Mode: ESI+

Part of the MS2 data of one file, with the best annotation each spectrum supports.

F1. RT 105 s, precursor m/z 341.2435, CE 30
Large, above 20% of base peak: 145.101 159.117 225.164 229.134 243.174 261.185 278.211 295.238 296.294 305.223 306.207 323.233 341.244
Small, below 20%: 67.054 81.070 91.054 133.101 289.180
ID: Likely formula C18H32N2O4 ([M+H]+, ion C18H33N2O4+). Confidence 0.70.
Structure candidates for C18H32N2O4 [M+H]+, most likely first: 2,2-bis(4-aminocyclohexyl)hexanedioic acid, NC1CCC(C(CCCC(=O)O)(C(=O)O)C2CCC(N)CC2)CC1, p=19%; something else, p=81%
Fragment ions: 67.054 C5H7+; 81.070 C6H9+; 91.054 C7H7+; 133.101 C10H13+; 145.101 C11H13+; 159.117 C12H15+; 225.164 C17H21+; 243.174 C17H23O+ (CH10N2O3 lost); 261.185 C17H25O2+ (CH8N2O2 lost); 278.211 C17H28NO2+ (CH5NO2 lost); 295.238 C17H31N2O2+ (CH2O2 lost); 305.223 C18H29N2O2+ (2 H2O lost); 306.207 C18H28NO3+ (H2O + NH3 lost); 323.233 C18H31N2O3+ (H2O lost); 341.244 C18H33N2O4+ (precursor)

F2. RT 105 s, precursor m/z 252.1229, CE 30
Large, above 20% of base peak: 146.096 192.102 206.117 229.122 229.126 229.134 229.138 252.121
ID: Likely formula C13H17NO4 ([M+H]+, ion C13H18NO4+). Likely class: Carboxylic acids and derivatives. Confidence 0.96.
Fragment ions: 146.096 C10H12N+; 192.102 C11H14NO2+ (C2H4O2 lost); 206.117 C12H16NO2+ (CH2O2 lost); 252.121 C13H18NO4+ (precursor)

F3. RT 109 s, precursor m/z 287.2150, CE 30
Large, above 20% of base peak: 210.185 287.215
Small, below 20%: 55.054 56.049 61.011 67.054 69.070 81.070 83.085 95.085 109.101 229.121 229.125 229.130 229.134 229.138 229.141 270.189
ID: The ion is C15H31N2OS+. Confidence 0.97.
Fragment ions: 55.054 C4H7+; 56.049 C3H6N+; 61.011 C2H5S+; 67.054 C5H7+; 81.070 C6H9+; 83.085 C6H11+; 95.085 C7H11+; 109.101 C8H13+; 210.185 C13H24NO+ (C2H7NS lost); 270.189 C15H28NOS+ (NH3 lost); 287.215 C15H31N2OS+ (precursor)

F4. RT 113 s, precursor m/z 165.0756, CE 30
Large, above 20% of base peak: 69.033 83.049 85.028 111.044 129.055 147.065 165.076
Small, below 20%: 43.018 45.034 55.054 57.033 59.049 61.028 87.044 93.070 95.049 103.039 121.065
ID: The ion is C6H13O5+. Likely class: Organooxygen compounds. Confidence 1.00.
Fragment ions: 43.018 C2H3O+; 45.034 C2H5O+; 55.054 C4H7+; 57.033 C3H5O+; 59.049 C3H7O+; 61.028 C2H5O2+; 69.033 C4H5O+ (C2H8O4 lost); 83.049 C5H7O+ (CH6O4 lost); 85.028 C4H5O2+ (C2H8O3 lost); 87.044 C4H7O2+ (C2H6O3 lost); 103.039 C4H7O3+ (C2H6O2 lost); 111.044 C6H7O2+ (3 H2O lost); 129.055 C6H9O3+ (2 H2O lost); 147.065 C6H11O4+ (H2O lost); 165.076 C6H13O5+ (precursor)

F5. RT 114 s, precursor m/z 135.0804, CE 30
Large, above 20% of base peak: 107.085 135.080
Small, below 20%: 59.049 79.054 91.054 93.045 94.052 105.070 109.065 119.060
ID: The ion is C9H11O+. Likely class: Benzene and substituted derivatives. Confidence 1.00.
Fragment ions: 91.054 C7H7+ (C2H4O lost); 105.070 C8H9+ (CH2O lost); 107.085 C8H11+ (CO lost); 109.065 C7H9O+ (C2H2 lost); 135.080 C9H11O+ (precursor)

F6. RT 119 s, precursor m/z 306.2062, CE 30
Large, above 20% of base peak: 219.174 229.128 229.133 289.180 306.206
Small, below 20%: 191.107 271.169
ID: The ion is C18H28NO3+. Confidence 0.98.
Structure candidates for C18H24O3 [M+NH4]+, most likely first: Refisolone, CC12CCC3C(CCC4=CC(=O)CCC43O)C1CC1OC12, p=12%; Estriol, CC12CCC3c4ccc(O)cc4CCC3C1CC(O)C2O, p=4%; something else, p=84%
Fragment ions: 191.107 C12H15O2+; 219.174 C15H23O+ (C3H5NO2 lost); 271.169 C18H23O2+ (H2O + NH3 lost); 289.180 C18H25O3+ (NH3 lost); 306.206 C18H28NO3+ (precursor)

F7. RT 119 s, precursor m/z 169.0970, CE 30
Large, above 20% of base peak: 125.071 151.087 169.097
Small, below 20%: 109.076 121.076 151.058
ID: Likely formula C8H12N2O2 ([M+H]+, ion C8H13N2O2+). Confidence 0.84.
Fragment ions: 109.076 C6H9N2+ (C2H4O2 lost); 121.076 C7H9N2+ (CH4O2 lost); 125.071 C6H9N2O+ (C2H4O lost); 151.087 C8H11N2O+ (H2O lost); 169.097 C8H13N2O2+ (precursor)

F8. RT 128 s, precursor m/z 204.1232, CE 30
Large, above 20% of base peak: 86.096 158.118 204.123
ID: The ion is C9H18NO4+. Likely class: Carboxylic acids and derivatives. Confidence 1.00.
Fragment ions: 86.096 C5H12N+; 158.118 C8H16NO2+ (CH2O2 lost); 204.123 C9H18NO4+ (precursor)

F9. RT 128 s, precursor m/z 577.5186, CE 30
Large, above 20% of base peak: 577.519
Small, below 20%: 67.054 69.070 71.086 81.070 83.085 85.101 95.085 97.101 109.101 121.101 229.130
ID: Ion formula probably C37H69O4+.
Fragment ions: 67.054 C5H7+; 69.070 C5H9+; 71.086 C5H11+; 81.070 C6H9+; 83.085 C6H11+; 85.101 C6H13+; 95.085 C7H11+; 97.101 C7H13+; 109.101 C8H13+; 121.101 C9H13+; 577.519 C37H69O4+ (precursor)

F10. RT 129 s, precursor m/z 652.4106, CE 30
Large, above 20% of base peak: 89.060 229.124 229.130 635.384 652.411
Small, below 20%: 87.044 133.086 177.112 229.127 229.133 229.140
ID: The ion is C28H62NO15+. Likely class: Organooxygen compounds. Confidence 0.95.
Fragment ions: 87.044 C4H7O2+; 89.060 C4H9O2+; 133.086 C6H13O3+; 177.112 C8H17O4+; 635.384 C28H59O15+ (NH3 lost); 652.411 C28H62NO15+ (precursor)

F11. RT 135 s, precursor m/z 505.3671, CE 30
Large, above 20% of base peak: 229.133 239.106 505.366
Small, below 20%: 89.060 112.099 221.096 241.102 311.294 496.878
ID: Likely formula C26H52N2O5S ([M+H]+, ion C26H53N2O5S+). Confidence 0.91.
Structure candidates for C26H52N2O5S [M+H]+, most likely first: CCCCCCCCCCCCCCCCCC(=O)OCCN1CCN(CCS(=O)(=O)O)CC1 (in silico), p=21%; something else, p=79%
Fragment ions: 311.294 C20H39O2+; 505.366 C26H53N2O5S+ (precursor)

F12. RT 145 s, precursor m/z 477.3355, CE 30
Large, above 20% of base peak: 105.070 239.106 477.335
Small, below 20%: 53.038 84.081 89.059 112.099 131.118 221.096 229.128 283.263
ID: Likely formula C24H48N2O5S ([M+H]+, ion C24H49N2O5S+). Likely class: Diazinanes. Confidence 0.94.
Structure candidates for C24H48N2O5S [M+H]+, most likely first: CCCCCCCCCCCCCCCC(=O)OCCN1CCN(CCS(=O)(=O)O)CC1 (in silico), p=23%; something else, p=77%
Fragment ions: 53.038 C4H5+; 84.081 C5H10N+; 105.070 C8H9+; 131.118 C6H15N2O+; 283.263 C18H35O2+; 477.335 C24H49N2O5S+ (precursor)

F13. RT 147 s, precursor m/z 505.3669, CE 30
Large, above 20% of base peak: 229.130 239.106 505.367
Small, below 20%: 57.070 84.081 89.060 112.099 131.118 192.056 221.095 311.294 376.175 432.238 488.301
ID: Likely formula C26H52N2O5S ([M+H]+, ion C26H53N2O5S+). Confidence 0.94.
Structure candidates for C26H52N2O5S [M+H]+, most likely first: CCCCCCCCCCCCCCCCCC(=O)OCCN1CCN(CCS(=O)(=O)O)CC1 (in silico), p=21%; something else, p=79%
Fragment ions: 131.118 C6H15N2O+; 311.294 C20H39O2+; 505.367 C26H53N2O5S+ (precursor)

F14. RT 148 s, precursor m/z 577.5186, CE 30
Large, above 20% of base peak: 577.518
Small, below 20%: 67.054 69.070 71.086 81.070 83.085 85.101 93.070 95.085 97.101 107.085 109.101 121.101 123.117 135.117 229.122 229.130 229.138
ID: The ion is C37H69O4+. Likely class: Glycerolipids. Confidence 1.00.
Fragment ions: 67.054 C5H7+; 69.070 C5H9+; 71.086 C5H11+; 81.070 C6H9+; 83.085 C6H11+; 85.101 C6H13+; 93.070 C7H9+; 95.085 C7H11+; 97.101 C7H13+; 107.085 C8H11+; 109.101 C8H13+; 121.101 C9H13+; 123.117 C9H15+; 135.117 C10H15+; 577.518 C37H69O4+ (precursor)

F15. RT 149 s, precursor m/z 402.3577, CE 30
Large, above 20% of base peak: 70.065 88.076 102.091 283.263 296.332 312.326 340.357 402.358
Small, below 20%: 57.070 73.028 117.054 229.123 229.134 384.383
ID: Ion formula probably C23H48NO4+. Confidence 0.79.
Fragment ions: 57.070 C4H9+; 70.065 C4H8N+; 73.028 C3H5O2+; 88.076 C4H10NO+; 102.091 C5H12NO+; 117.054 C5H9O3+; 283.263 C18H35O2+; 296.332 C20H42N+; 312.326 C20H42NO+ (C3H6O3 lost); 340.357 C22H46NO+ (CH2O3 lost); 402.358 C23H48NO4+ (precursor)

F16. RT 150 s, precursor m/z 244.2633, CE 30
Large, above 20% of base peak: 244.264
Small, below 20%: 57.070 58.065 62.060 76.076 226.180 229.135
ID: Likely formula C15H33NO ([M+H]+, ion C15H34NO+). Confidence 0.98.
Structure candidates for C15H33NO [M+H]+, most likely first: laurixamine, CCCCCCCCCCCCOCCCN, p=49%; 2-[dodecyl(methyl)amino]ethanol, CCCCCCCCCCCCN(C)CCO, p=10%; something else, p=41%
Fragment ions: 57.070 C4H9+; 58.065 C3H8N+; 62.060 C2H8NO+; 76.076 C3H10NO+; 244.264 C15H34NO+ (precursor)

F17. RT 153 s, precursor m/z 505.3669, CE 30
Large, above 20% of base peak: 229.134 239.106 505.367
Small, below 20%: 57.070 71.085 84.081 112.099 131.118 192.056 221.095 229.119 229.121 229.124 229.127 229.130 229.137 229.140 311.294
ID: Likely formula C26H52N2O5S ([M+H]+, ion C26H53N2O5S+). Confidence 0.90.
Structure candidates for C26H52N2O5S [M+H]+, most likely first: CCCCCCCCCCCCCCCCCC(=O)OCCN1CCN(CCS(=O)(=O)O)CC1 (in silico), p=21%; something else, p=79%
Fragment ions: 131.118 C6H15N2O+; 311.294 C20H39O2+; 505.367 C26H53N2O5S+ (precursor)

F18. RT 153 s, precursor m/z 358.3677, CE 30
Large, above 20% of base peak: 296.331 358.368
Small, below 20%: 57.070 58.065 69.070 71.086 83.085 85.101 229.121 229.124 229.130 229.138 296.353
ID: The ion is C22H48NO2+. Confidence 0.99.
Fragment ions: 57.070 C4H9+; 58.065 C3H8N+; 71.086 C5H11+; 296.331 C20H42N+ (C2H6O2 lost); 358.368 C22H48NO2+ (precursor)

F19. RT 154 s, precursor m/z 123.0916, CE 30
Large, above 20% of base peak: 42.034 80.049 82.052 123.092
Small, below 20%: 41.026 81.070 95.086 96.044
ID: The ion is C7H11N2+. Confidence 1.00.
Fragment ions: 42.034 C2H4N+ (C5H7N lost); 80.049 C5H6N+ (C2H5N lost); 81.070 C6H9+ (CH2N2 lost); 123.092 C7H11N2+ (precursor)

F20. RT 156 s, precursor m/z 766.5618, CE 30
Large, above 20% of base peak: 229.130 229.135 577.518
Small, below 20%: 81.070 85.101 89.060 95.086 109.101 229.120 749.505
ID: PG 34:1, C40H77O10P, [M+NH4]+; phosphatidylglycerol (or its isomer BMP) by its class-specific fragments. Only the total of carbons and double bonds is known.
Fragment ions: 81.070 C6H9+; 85.101 C6H13+; 95.086 C7H11+; 109.101 C8H13+; 577.518 C37H69O4+

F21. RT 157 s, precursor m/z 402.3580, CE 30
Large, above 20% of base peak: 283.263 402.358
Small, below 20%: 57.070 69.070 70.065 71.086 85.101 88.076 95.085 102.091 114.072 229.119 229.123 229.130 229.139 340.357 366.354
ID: The ion is C23H48NO4+. Confidence 0.99.
Structure candidates for C23H48NO4 [M]+, most likely first: 2-hexadecanoyloxyethyl-bis(2-hydroxyethyl)-methylazanium, CCCCCCCCCCCCCCCC(=O)OCC[N+](C)(CCO)CCO, p=37%; something else, p=63%
Fragment ions: 57.070 C4H9+; 71.086 C5H11+; 88.076 C4H10NO+; 283.263 C18H35O2+; 340.357 C22H46NO+ (CH2O3 lost); 402.358 C23H48NO4+ (precursor)

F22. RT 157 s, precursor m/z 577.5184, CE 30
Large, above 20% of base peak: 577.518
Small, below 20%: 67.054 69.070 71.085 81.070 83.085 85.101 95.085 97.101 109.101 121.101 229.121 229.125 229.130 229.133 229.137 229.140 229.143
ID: The ion is C37H69O4+. Confidence 0.99.
Fragment ions: 67.054 C5H7+; 69.070 C5H9+; 71.085 C5H11+; 81.070 C6H9+; 83.085 C6H11+; 85.101 C6H13+; 95.085 C7H11+; 97.101 C7H13+; 109.101 C8H13+; 121.101 C9H13+; 577.518 C37H69O4+ (precursor)

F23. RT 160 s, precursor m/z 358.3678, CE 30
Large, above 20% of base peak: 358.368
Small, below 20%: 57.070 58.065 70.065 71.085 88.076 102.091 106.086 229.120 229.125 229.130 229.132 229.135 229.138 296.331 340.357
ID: The ion is C22H48NO2+. Confidence 1.00.
Fragment ions: 57.070 C4H9+; 71.085 C5H11+; 296.331 C20H42N+ (C2H6O2 lost); 340.357 C22H46NO+ (H2O lost); 358.368 C22H48NO2+ (precursor)

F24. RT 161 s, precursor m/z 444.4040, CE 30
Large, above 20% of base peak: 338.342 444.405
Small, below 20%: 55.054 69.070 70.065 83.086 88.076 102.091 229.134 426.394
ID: Likely formula C26H53NO4 ([M+H]+, ion C26H54NO4+). Confidence 0.82.
Structure candidates for C26H53NO4 [M+H]+, most likely first: CCCCCCCCC=CCCCCCCCCN(CCO)CCOCCOCCO (in silico), p=15%; something else, p=85%
Fragment ions: 55.054 C4H7+; 69.070 C5H9+; 70.065 C4H8N+; 83.086 C6H11+; 88.076 C4H10NO+; 102.091 C5H12NO+; 338.342 C22H44NO+; 426.394 C26H52NO3+ (H2O lost); 444.405 C26H54NO4+ (precursor)

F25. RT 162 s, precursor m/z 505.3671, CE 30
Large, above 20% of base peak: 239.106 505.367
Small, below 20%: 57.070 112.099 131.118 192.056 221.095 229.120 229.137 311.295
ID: Likely formula C26H52N2O5S ([M+H]+, ion C26H53N2O5S+). Confidence 0.95.
Structure candidates for C26H52N2O5S [M+H]+, most likely first: CCCCCCCCCCCCCCCCCC(=O)OCCN1CCN(CCS(=O)(=O)O)CC1 (in silico), p=21%; something else, p=79%
Fragment ions: 57.070 C4H9+; 131.118 C6H15N2O+; 311.295 C20H39O2+; 505.367 C26H53N2O5S+ (precursor)

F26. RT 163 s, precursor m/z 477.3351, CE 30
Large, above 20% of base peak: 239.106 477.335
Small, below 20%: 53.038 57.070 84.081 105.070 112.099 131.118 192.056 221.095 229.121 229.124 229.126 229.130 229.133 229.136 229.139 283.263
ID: Likely formula C24H48N2O5S ([M+H]+, ion C24H49N2O5S+). Likely class: Diazinanes. Confidence 0.92.
Structure candidates for C24H48N2O5S [M+H]+, most likely first: CCCCCCCCCCCCCCCC(=O)OCCN1CCN(CCS(=O)(=O)O)CC1 (in silico), p=23%; something else, p=77%
Fragment ions: 53.038 C4H5+; 105.070 C8H9+; 131.118 C6H15N2O+; 283.263 C18H35O2+; 477.335 C24H49N2O5S+ (precursor)

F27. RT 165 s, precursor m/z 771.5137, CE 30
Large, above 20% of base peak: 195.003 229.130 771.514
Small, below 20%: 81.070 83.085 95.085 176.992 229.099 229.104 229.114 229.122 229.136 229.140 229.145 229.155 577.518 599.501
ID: Ion formula probably C40H77NaO10P+.
Fragment ions: 81.070 C6H9+; 83.085 C6H11+; 95.085 C7H11+; 176.992 C3H7NaO5P+; 195.003 C3H9NaO6P+; 577.518 C37H69O4+; 771.514 C40H77NaO10P+ (precursor)

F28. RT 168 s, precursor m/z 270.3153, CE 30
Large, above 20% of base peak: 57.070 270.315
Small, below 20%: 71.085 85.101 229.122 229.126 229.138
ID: The ion is C18H40N+. Likely class: Organonitrogen compounds. Confidence 1.00.
Fragment ions: 57.070 C4H9+; 71.085 C5H11+; 85.101 C6H13+; 270.315 C18H40N+ (precursor)

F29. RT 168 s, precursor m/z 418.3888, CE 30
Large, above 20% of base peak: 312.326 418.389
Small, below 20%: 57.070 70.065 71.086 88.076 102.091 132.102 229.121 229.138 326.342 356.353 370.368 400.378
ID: The ion is C24H52NO4+. Likely class: Organonitrogen compounds. Confidence 0.99.
Fragment ions: 57.070 C4H9+; 70.065 C4H8N+; 88.076 C4H10NO+; 102.091 C5H12NO+; 312.326 C20H42NO+; 326.342 C21H44NO+ (C3H8O3 lost); 356.353 C22H46NO2+ (C2H6O2 lost); 400.378 C24H50NO3+ (H2O lost); 418.389 C24H52NO4+ (precursor)
